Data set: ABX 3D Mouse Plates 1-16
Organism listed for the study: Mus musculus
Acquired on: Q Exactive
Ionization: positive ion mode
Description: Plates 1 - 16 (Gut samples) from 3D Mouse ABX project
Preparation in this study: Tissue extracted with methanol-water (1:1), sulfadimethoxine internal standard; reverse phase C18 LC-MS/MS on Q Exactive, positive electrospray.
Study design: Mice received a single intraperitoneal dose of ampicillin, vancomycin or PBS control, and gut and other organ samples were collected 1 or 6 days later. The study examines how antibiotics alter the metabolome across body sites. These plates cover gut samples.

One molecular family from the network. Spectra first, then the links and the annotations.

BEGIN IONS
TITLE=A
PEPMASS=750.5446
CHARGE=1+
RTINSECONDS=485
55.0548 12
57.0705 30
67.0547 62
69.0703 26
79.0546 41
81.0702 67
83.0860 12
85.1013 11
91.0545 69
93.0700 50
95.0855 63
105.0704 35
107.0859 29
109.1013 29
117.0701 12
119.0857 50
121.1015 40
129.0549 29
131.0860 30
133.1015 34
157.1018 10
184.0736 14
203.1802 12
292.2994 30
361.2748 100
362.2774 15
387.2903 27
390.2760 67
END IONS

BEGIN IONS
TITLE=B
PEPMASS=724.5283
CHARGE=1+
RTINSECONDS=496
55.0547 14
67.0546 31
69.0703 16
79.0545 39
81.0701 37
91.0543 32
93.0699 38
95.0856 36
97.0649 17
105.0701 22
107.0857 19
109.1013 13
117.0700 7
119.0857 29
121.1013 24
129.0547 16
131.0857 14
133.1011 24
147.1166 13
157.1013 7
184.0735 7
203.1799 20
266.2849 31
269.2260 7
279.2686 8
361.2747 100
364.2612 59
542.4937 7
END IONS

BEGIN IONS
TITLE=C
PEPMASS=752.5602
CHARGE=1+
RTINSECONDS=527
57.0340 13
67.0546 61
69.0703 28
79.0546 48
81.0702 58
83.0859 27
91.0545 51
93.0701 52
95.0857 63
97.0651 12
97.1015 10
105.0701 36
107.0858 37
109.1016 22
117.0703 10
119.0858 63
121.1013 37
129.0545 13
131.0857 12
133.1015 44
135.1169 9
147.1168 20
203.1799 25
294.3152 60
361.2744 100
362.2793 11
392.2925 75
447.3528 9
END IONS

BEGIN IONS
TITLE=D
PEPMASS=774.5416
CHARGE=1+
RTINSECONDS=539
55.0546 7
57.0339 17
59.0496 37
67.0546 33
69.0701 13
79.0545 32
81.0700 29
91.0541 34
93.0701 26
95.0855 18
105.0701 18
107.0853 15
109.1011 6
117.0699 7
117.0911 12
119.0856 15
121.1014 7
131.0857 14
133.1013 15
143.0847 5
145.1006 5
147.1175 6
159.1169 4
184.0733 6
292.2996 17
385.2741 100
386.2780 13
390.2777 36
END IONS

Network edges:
C vs B: delta m/z 28.0319, +C2H4
A vs B: delta m/z 26.0162, +C2H2
D vs A: delta m/z 23.9970, +C2

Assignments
C: Peaks explained: 392.2925 C20H43NO4P+, 361.2744 C23H37O3+. Level 3: C43H78NO7P | [M+H]+ | PE O-38:5 or isomer. Compound class: ether phosphatidylethanolamine.
B: Composition C41H75NO7P+; not identified further. Class: Glycerophospholipids.
A: Peaks explained: 390.2760 C20H41NO4P+, 361.2748 C23H37O3+, 91.0545 C7H7+, 81.0702 C6H9+. [M+H]+ of C43H76NO7P. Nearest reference: PE O-38:6; the fit is partial. (ether phosphatidylethanolamine)
D: C45H76NO7P, [M+H]+: PE O-40:8 or an isomer (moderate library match).
